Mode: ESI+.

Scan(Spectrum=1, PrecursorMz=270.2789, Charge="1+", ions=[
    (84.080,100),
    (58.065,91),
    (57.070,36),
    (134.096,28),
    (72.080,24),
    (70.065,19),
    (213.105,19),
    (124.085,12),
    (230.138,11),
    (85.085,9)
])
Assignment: The ion is C17H36NO+. Estimated probability 1.00. Elutes at 4.2 min.
Annotated peaks: 84.080 C5H10N+ (C12H26O lost) | 72.080 C4H10N+ (C13H26O lost) | 70.065 C4H8N+ | 58.065 C3H8N+ | 57.070 C4H9+

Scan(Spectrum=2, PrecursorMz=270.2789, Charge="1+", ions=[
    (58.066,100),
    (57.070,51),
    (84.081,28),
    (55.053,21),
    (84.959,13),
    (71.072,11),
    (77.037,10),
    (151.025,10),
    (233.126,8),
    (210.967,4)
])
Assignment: The ion is C17H36NO+. Estimated probability 1.00. Elutes at 4.3 min.
Annotated peaks: 84.081 C5H10N+ (C12H26O lost) | 58.066 C3H8N+ | 57.070 C4H9+ | 55.053 C4H7+

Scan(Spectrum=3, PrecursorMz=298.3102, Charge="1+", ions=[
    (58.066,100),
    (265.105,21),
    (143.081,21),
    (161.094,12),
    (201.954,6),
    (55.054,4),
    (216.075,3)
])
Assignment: The ion is C19H40NO+. Estimated probability 0.98. Elutes at 4.3 min.
Possible structures for C19H39NO [M+H]+ (probability): Tridemorph, CCCCCCCCCCCCCN1CC(C)OC(C)C1 (26%) | not listed (74%)
Annotated peaks: 58.066 C3H8N+

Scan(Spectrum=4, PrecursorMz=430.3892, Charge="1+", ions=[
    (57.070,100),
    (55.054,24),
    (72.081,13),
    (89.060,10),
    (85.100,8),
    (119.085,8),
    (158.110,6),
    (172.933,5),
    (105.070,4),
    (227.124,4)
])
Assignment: The ion is C25H52NO4+. Estimated probability 0.91. Elutes at 4.3 min.
Annotated peaks: 119.085 C9H11+ | 105.070 C8H9+ | 85.100 C6H13+ | 72.081 C4H10N+ | 57.070 C4H9+ | 55.054 C4H7+

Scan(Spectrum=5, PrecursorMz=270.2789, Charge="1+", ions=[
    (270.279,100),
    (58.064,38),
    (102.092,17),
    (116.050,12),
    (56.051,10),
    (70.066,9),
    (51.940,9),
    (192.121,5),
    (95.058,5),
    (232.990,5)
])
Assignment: The ion is C17H36NO+. Estimated probability 0.92. Elutes at 4.4 min.
Annotated peaks: 270.279 precursor | 102.092 C5H12NO+ (C12H24 lost) | 70.066 C4H8N+ | 58.064 C3H8N+

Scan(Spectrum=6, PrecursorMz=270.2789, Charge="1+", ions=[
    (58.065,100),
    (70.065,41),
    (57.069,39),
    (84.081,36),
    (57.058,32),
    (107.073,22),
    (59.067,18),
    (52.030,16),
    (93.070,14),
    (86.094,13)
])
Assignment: The ion is C17H36NO+. Estimated probability 1.00. Elutes at 4.4 min.
Annotated peaks: 93.070 C7H9+ (C10H27NO lost) | 84.081 C5H10N+ (C12H26O lost) | 70.065 C4H8N+ | 58.065 C3H8N+ | 57.069 C4H9+

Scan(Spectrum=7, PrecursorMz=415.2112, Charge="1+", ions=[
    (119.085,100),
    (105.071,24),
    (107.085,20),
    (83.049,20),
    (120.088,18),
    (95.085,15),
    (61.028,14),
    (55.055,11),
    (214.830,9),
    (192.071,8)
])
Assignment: The ion is C24H31O6+. Estimated probability 0.96. Elutes at 4.4 min.
Possible structures for C24H32O7 [M+H-H2O]+ (probability): Gelomulide O, CC(=O)OC1CC(OC(C)=O)C2(C)C(CCC34OC3C3=C(C)C(=O)OC3CC42)C1(C)C (17%) | not listed (83%)
Annotated peaks: 119.085 C9H11+ | 107.085 C8H11+ | 105.071 C8H9+ | 95.085 C7H11+ | 83.049 C5H7O+ | 61.028 C2H5O2+ | 55.055 C4H7+

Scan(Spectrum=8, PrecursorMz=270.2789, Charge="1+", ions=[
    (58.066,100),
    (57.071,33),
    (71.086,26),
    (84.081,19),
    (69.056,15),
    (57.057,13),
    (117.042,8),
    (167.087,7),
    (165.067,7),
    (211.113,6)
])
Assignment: The ion is C17H36NO+. Estimated probability 1.00. Elutes at 4.5 min.
Annotated peaks: 84.081 C5H10N+ (C12H26O lost) | 71.086 C5H11+ (C12H25NO lost) | 58.066 C3H8N+ | 57.071 C4H9+

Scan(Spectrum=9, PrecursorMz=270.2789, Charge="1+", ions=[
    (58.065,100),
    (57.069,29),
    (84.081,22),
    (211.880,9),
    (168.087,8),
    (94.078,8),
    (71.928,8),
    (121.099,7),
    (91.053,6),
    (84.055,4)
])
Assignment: The ion is C17H36NO+. Estimated probability 1.00. Elutes at 4.5 min.
Annotated peaks: 84.081 C5H10N+ (C12H26O lost) | 58.065 C3H8N+ | 57.069 C4H9+

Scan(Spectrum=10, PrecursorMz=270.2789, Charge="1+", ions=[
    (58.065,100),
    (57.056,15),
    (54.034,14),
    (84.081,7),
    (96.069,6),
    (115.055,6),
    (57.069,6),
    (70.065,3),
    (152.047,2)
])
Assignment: The ion is C17H36NO+. Estimated probability 1.00. Elutes at 4.5 min.
Annotated peaks: 84.081 C5H10N+ (C12H26O lost) | 58.065 C3H8N+ | 57.069 C4H9+ | 54.034 C3H4N+

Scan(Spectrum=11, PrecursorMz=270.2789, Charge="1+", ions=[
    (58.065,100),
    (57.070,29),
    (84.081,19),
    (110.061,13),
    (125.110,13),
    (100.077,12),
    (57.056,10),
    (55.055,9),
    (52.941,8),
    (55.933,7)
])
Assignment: The ion is C17H36NO+. Estimated probability 1.00. Elutes at 4.6 min.
Annotated peaks: 100.077 C5H10NO+ (C12H26 lost) | 84.081 C5H10N+ (C12H26O lost) | 58.065 C3H8N+ | 57.070 C4H9+ | 55.055 C4H7+

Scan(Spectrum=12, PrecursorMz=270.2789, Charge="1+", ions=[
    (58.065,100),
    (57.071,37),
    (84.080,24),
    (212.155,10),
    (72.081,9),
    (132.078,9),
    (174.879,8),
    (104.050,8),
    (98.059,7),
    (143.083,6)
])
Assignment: The ion is C17H36NO+. Estimated probability 1.00. Elutes at 4.7 min.
Annotated peaks: 84.080 C5H10N+ (C12H26O lost) | 72.081 C4H10N+ (C13H26O lost) | 58.065 C3H8N+ | 57.071 C4H9+

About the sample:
Acquired on: 6545 Q-TOF LC/MS
Run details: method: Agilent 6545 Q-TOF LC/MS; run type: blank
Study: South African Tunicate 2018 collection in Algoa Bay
